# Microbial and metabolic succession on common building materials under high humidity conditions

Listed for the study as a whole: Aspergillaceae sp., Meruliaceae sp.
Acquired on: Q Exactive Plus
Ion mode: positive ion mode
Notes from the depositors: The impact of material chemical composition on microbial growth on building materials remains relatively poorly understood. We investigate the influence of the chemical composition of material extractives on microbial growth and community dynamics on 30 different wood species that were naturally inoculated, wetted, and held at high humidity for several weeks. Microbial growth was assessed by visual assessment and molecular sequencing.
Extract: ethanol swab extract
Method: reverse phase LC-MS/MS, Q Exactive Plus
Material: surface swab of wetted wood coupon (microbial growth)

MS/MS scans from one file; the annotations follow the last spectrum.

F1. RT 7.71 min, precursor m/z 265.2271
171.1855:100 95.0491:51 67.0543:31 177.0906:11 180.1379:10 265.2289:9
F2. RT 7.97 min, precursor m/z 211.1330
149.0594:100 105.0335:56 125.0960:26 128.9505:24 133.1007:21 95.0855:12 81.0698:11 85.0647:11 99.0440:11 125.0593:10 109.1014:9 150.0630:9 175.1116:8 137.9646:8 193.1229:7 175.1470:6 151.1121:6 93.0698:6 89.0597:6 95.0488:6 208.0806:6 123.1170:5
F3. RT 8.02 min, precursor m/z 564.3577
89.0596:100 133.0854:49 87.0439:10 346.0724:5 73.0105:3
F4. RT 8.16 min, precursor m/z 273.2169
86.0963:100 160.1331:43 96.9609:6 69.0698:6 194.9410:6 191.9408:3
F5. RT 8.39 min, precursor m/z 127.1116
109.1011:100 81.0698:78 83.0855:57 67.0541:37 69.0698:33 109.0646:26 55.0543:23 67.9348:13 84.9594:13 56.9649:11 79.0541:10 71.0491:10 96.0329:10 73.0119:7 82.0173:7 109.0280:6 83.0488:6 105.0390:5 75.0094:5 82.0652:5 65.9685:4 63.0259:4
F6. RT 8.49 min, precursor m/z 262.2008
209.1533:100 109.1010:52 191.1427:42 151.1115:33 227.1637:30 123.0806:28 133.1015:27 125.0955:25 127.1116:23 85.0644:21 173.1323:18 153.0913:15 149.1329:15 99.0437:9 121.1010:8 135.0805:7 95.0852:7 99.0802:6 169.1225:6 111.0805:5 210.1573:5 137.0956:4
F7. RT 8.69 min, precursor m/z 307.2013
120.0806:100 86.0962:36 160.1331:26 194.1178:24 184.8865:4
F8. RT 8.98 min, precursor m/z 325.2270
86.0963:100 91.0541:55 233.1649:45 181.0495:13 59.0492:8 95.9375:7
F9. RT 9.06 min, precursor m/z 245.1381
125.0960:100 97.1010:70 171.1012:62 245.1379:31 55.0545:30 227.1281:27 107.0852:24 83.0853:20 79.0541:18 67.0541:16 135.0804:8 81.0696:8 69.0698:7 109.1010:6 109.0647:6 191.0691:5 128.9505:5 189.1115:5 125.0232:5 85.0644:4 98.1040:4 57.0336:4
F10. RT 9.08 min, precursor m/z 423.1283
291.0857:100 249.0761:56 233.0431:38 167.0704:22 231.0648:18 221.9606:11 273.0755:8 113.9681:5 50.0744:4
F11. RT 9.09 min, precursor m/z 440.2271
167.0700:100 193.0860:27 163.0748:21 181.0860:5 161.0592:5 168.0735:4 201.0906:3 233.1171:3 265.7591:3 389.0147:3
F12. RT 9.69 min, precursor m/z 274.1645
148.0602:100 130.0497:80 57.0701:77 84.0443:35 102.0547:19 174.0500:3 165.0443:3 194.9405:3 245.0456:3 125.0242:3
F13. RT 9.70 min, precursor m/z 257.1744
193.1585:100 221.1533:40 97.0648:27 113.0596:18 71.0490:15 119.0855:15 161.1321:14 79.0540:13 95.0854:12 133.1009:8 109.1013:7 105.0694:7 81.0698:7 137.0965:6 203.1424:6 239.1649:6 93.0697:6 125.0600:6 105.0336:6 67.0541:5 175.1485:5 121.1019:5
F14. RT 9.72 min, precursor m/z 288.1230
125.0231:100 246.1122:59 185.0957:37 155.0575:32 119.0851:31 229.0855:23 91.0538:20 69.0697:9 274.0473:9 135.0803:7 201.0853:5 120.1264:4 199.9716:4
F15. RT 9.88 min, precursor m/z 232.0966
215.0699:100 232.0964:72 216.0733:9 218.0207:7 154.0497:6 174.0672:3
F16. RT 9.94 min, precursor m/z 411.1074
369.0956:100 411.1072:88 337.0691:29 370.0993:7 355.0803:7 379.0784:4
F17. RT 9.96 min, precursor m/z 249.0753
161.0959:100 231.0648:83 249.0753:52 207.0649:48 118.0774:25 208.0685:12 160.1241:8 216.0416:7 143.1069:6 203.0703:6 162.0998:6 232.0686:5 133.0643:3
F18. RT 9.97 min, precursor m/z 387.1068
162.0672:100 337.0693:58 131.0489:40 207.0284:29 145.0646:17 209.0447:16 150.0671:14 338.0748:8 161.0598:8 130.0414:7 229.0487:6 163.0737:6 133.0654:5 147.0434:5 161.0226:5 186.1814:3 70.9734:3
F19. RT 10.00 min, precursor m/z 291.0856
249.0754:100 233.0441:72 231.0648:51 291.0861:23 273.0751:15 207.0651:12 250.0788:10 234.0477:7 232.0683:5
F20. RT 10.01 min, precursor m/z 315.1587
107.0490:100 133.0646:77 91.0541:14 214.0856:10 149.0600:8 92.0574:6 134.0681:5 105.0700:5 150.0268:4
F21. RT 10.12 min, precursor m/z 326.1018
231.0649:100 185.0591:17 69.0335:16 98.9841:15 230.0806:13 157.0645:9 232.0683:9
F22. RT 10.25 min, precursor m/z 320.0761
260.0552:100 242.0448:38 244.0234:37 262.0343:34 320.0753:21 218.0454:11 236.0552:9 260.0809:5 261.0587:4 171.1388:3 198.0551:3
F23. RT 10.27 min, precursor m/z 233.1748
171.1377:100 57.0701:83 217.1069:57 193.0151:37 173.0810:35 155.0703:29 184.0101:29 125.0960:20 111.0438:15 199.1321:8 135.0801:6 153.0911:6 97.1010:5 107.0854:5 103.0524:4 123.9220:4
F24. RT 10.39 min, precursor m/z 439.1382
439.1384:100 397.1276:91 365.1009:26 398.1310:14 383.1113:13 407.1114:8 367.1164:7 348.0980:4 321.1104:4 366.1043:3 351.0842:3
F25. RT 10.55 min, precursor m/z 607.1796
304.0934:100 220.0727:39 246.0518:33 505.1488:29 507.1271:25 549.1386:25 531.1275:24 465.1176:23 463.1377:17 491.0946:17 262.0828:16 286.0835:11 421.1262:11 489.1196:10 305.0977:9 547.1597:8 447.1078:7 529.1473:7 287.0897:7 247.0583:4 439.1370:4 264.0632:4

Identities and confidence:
F1 (265.2271): Ion C16H29N2O+, likely [M+H]+ of C16H28N2O; structure open. Confidence 0.96.
Chance of each structure for C16H28N2O [M+H]+: 1-[1-(furan-2-yl)ethyl]-2-propan-2-yl-5-propylpiperazine, CCCC1CN(C(C)c2ccco2)C(C(C)C)CN1 (0.05); CCC1(C)CN(C(C)c2ccco2)C(C(C)C)CN1 (0.05); none of these (0.90)
Assigned peaks: 67.0543 = C5H7+; 95.0491 = C6H7O+; 171.1855 = C10H23N2+; 180.1379 = C11H18NO+; 265.2289 = precursor
F2 (211.1330): Ion C12H19O3+, likely [M+H]+ of C12H18O3; structure open.
Assigned peaks: 81.0698 = C6H9+; 85.0647 = C5H9O+; 93.0698 = C7H9+; 95.0488 = C6H7O+; 95.0855 = C7H11+; 99.0440 = C5H7O2+; 105.0335 = C7H5O+; 109.1014 = C8H13+; 123.1170 = C9H15+; 125.0593 = C7H9O2+; 125.0960 = C8H13O+; 133.1007 = C10H13+; 149.0594 = C9H9O2+; 151.1121 = C10H15O+; 175.1116 = C12H15O+; 193.1229 = C12H17O2+
F3 (564.3577): [M+NH4]+ of C24H50O13: dodecaethylene glycol, OCCOCCOCCOCCOCCOCCOCCOCCOCCOCCOCCOCCO.
Chance of each structure for C24H50O13 [M+NH4]+: dodecaethylene glycol, OCCOCCOCCOCCOCCOCCOCCOCCOCCOCCOCCOCCO (0.95); none of these (0.05)
Assigned peaks: 87.0439 = C4H7O2+; 89.0596 = C4H9O2+; 133.0854 = C6H13O3+
F4 (273.2169): Ion C14H29N2O3+, likely [M+H]+ of C14H28N2O3; structure open. Likely class: Carboxylic acids and derivatives.
Assigned peaks: 69.0698 = C5H9+; 86.0963 = C5H12N+; 160.1331 = C8H18NO2+
F5 (127.1116): Ion C8H15O+, likely [M+H]+ of C8H14O; structure open. Likely class: Organooxygen compounds. Confidence 0.73.
Assigned peaks: 55.0543 = C4H7+; 67.0541 = C5H7+; 69.0698 = C5H9+; 71.0491 = C4H7O+; 79.0541 = C6H7+; 81.0698 = C6H9+; 83.0488 = C5H7O+; 83.0855 = C6H11+; 109.1011 = C8H13+
F6 (262.2008): Ion C13H28NO4+, likely [M+NH4]+ of C13H24O4; structure open.
Chance of each structure for C13H24O4 [M+NH4]+: CC(=O)CCC(O)C1(C)CCC(C(C)(C)O)O1 (0.11); none of these (0.89)
Assigned peaks: 85.0644 = C5H9O+; 95.0852 = C7H11+; 99.0437 = C5H7O2+; 99.0802 = C6H11O+; 109.1010 = C8H13+; 111.0805 = C7H11O+; 121.1010 = C9H13+; 123.0806 = C8H11O+; 125.0955 = C8H13O+; 127.1116 = C8H15O+; 133.1015 = C10H13+; 135.0805 = C9H11O+; 137.0956 = C9H13O+; 149.1329 = C11H17+; 151.1115 = C10H15O+; 169.1225 = C10H17O2+; 173.1323 = C13H17+; 191.1427 = C13H19O+; 209.1533 = C13H21O2+; 227.1637 = C13H23O3+
F7 (307.2013): Ion C17H27N2O3+, likely [M+H]+ of C17H26N2O3; structure open. Likely class: Carboxylic acids and derivatives. Confidence 0.98.
Assigned peaks: 86.0962 = C5H12N+; 120.0806 = C8H10N+; 160.1331 = C8H18NO2+; 194.1178 = C11H16NO2+
F8 (325.2270): Ion formula C21H29N2O+; adduct and structure open. Likely class: Carboxylic acids and derivatives.
Assigned peaks: 59.0492 = C3H7O+; 86.0963 = C5H12N+; 91.0541 = C7H7+; 233.1649 = C14H21N2O+
F9 (245.1381): Ion formula C12H21O5+; adduct and structure open. Confidence 1.00.
Assigned peaks: 55.0545 = C4H7+; 57.0336 = C3H5O+; 67.0541 = C5H7+; 69.0698 = C5H9+; 79.0541 = C6H7+; 81.0696 = C6H9+; 83.0853 = C6H11+; 85.0644 = C5H9O+; 97.1010 = C7H13+; 107.0852 = C8H11+; 109.0647 = C7H9O+; 109.1010 = C8H13+; 125.0232 = C6H5O3+; 125.0960 = C8H13O+; 135.0804 = C9H11O+; 171.1012 = C9H15O3+; 189.1115 = C9H17O4+; 227.1281 = C12H19O4+; 245.1379 = precursor
F10 (423.1283): Ion C20H23O10+, likely [M+H]+ of C20H22O10; structure open. Confidence 0.99.
Assigned peaks: 167.0704 = C9H11O3+; 231.0648 = C13H11O4+; 233.0431 = C12H9O5+; 249.0761 = C13H13O5+; 273.0755 = C15H13O5+; 291.0857 = C15H15O6+
F11 (440.2271): Ion C22H34NO8+, likely [M+NH4]+ of C22H30O8; structure open.
Chance of each structure for C22H30O8 [M+NH4]+: 5,5'-Dimethoxysecoisolariciresinol, COc1cc(CC(CO)C(CO)Cc2cc(OC)c(O)c(OC)c2)cc(OC)c1O (0.34); COc1cc(CC(O)C(O)CC(O)CCc2cc(OC)c(O)c(OC)c2)ccc1O (0.05); none of these (0.61)
Assigned peaks: 161.0592 = C10H9O2+; 163.0748 = C10H11O2+; 167.0700 = C9H11O3+; 181.0860 = C10H13O3+; 193.0860 = C11H13O3+
F12 (274.1645): Ion C13H24NO5+, likely [M+H]+ of C13H23NO5; structure open. Likely class: Carboxylic acids and derivatives.
Chance of each structure for C13H23NO5 [M+H]+: 2-(2-propylpentanoylamino)pentanedioic acid, CCCC(CCC)C(=O)NC(CCC(=O)O)C(=O)O (0.23); 2-(2-ethylhexanoylamino)pentanedioic acid, CCCCC(CC)C(=O)NC(CCC(=O)O)C(=O)O (0.06); Glu-C8:0, CCCCCCCC(=O)NC(CCC(=O)O)C(=O)O (0.04); none of these (0.67)
Assigned peaks: 57.0701 = C4H9+; 84.0443 = C4H6NO+; 102.0547 = C4H8NO2+; 130.0497 = C5H8NO3+; 148.0602 = C5H10NO4+
F13 (257.1744): Ion formula C14H25O4+; adduct and structure open. Confidence 1.00.
Assigned peaks: 67.0541 = C5H7+; 71.0490 = C4H7O+; 79.0540 = C6H7+; 81.0698 = C6H9+; 93.0697 = C7H9+; 95.0854 = C7H11+; 97.0648 = C6H9O+; 105.0336 = C7H5O+; 105.0694 = C8H9+; 109.1013 = C8H13+; 113.0596 = C6H9O2+; 119.0855 = C9H11+; 121.1019 = C9H13+; 125.0600 = C7H9O2+; 133.1009 = C10H13+; 137.0965 = C9H13O+; 161.1321 = C12H17+; 175.1485 = C13H19+; 193.1585 = C13H21O+; 203.1424 = C14H19O+; 221.1533 = C14H21O2+
F14 (288.1230): [M+H]+ of Pyrophen (C16H17NO4); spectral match. COc1cc(C(Cc2ccccc2)NC(C)=O)oc(=O)c1.
Assigned peaks: 91.0538 = C7H7+ benzyl/tropylium; 125.0231 = C6H5O3+; 155.0575 = C7H9NO3+•; 185.0957 = C13H13O+; 229.0855 = C14H13O3+; 246.1122 = C14H16NO3+
F15 (232.0966): Tentative composition C13H14NO3+. Confidence 0.84.
Assigned peaks: 154.0497 = C7H8NO3+; 215.0699 = C13H11O3+; 232.0964 = precursor
F16 (411.1074): Ion C22H19O8+, likely [M+H]+ of C22H18O8; structure open. Likely class: Coumarins and derivatives.
Chance of each structure for C22H18O8 [M+H]+: Orlandin, COc1cc(=O)oc2c(-c3c(O)cc(C)c4c(OC)cc(=O)oc34)c(O)cc(C)c12 (0.17); COc1cc(C)c2c(O)cc(=O)oc2c1-c1c(OC)cc(C)c2c(O)cc(=O)oc12 (0.09); COc1cc(C)c2c(OC)cc(=O)oc2c1-c1c(O)cc(C)c2c(O)cc(=O)oc12 (in silico) (0.04); none of these (0.70)
Assigned peaks: 337.0691 = C19H13O6+; 355.0803 = C19H15O7+; 369.0956 = C20H17O7+; 411.1072 = precursor
F17 (249.0753): Ion formula C13H13O5+; adduct and structure open. Confidence 1.00.
Assigned peaks: 118.0774 = C9H10+•; 161.0959 = C11H13O+; 203.0703 = C12H11O3+; 207.0649 = C11H11O4+; 231.0648 = C13H11O4+; 249.0753 = precursor
F18 (387.1068): Putatively Cleomiscosin A (C20H18O8, [M+H]+): COc1cc(C2Oc3c(OC)cc4ccc(=O)oc4c3OC2CO)ccc1O. Belongs to Lignans, neolignans and related compounds > Coumarinolignans.
Assigned peaks: 131.0489 = C9H7O+; 133.0654 = C9H9O+; 145.0646 = C10H9O+; 147.0434 = C9H7O2+; 150.0671 = C9H10O2+•; 161.0226 = C9H5O3+; 161.0598 = C10H9O2+; 162.0672 = C10H10O2+•; 207.0284 = C10H7O5+; 209.0447 = C10H9O5+; 229.0487 = C13H9O4+; 337.0693 = C19H13O6+
F19 (291.0856): [M+H]+, C15H14O6, C1C(=O)c2c(cc3cc(O)cc(OC)c3c2O)OC1(C)O, Fonsecin [level 2] Stereochemistry is not determined.
Assigned peaks: 207.0651 = C11H11O4+; 231.0648 = C13H11O4+; 233.0441 = C12H9O5+; 249.0754 = C13H13O5+; 273.0751 = C15H13O5+; 291.0861 = precursor
F20 (315.1587): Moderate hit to Platyphyllonol, O=C(CCc1ccc(O)cc1)CC(O)CCc1ccc(O)cc1; C19H22O4 as [M+H]+. The formula is firmer than the structure.
Assigned peaks: 105.0700 = C8H9+; 107.0490 = C7H7O+; 133.0646 = C9H9O+
F21 (326.1018): Tentative composition C18H16NO5+. Confidence 0.66.
Chance of each structure: Pestalamide A, CC(CC(=O)NC(=O)c1coc(Cc2ccccc2)cc1=O)C(=O)O as [M+H-H2O]+ (0.12); O=C1CCC(O)=C1NC(=O)c1coc(Cc2ccccc2)cc1=O as [M+H]+ (in silico) (0.07); none of these (0.81)
Assigned peaks: 69.0335 = C4H5O+; 157.0645 = C11H9O+; 185.0591 = C12H9O2+; 230.0806 = C13H12NO3+; 231.0649 = C13H11O4+
F22 (320.0761): Tentative composition C15H14NO7+. Confidence 0.82.
Assigned peaks: 218.0454 = C11H8NO4+; 236.0552 = C11H10NO5+; 242.0448 = C13H8NO4+; 260.0552 = C13H10NO5+; 262.0343 = C12H8NO6+; 320.0753 = precursor
F23 (233.1748): Ion C12H25O4+, likely [M+H]+ of C12H24O4; structure open. Likely class: Fatty Acyls.
Chance of each structure for C12H24O4 [M+H]+: 2-(2-hydroxyethoxy)ethyl octanoate, CCCCCCCC(=O)OCCOCCO (0.13); 2-(2-hydroxyethoxy)ethyl 2-ethylhexanoate, CCCCC(CC)C(=O)OCCOCCO (0.04); none of these (0.83)
Assigned peaks: 57.0701 = C4H9+; 97.1010 = C7H13+; 107.0854 = C8H11+; 111.0438 = C6H7O2+; 125.0960 = C8H13O+; 135.0801 = C9H11O+; 153.0911 = C9H13O2+; 171.1377 = C10H19O2+; 199.1321 = C11H19O3+
F24 (439.1382): Ion formula C24H23O8+; adduct and structure open. Likely class: Coumarins and derivatives.
Assigned peaks: 365.1009 = C21H17O6+; 367.1164 = C21H19O6+; 383.1113 = C21H19O7+; 397.1276 = C22H21O7+; 407.1114 = C23H19O7+; 439.1384 = precursor
F25 (607.1796): Ion formula C32H31O12+; adduct and structure open. Likely class: Naphthopyrans. Confidence 0.98.
Assigned peaks: 220.0727 = C12H12O4+•; 246.0518 = C13H10O5+•; 262.0828 = C14H14O5+•; 286.0835 = C16H14O5+•; 304.0934 = C16H16O6+•; 421.1262 = C24H21O7+; 447.1078 = C25H19O8+; 463.1377 = C26H23O8+; 465.1176 = C25H21O9+; 505.1488 = C28H25O9+; 507.1271 = C27H23O10+; 529.1473 = C30H25O9+; 531.1275 = C29H23O10+; 547.1597 = C30H27O10+; 549.1386 = C29H25O11+
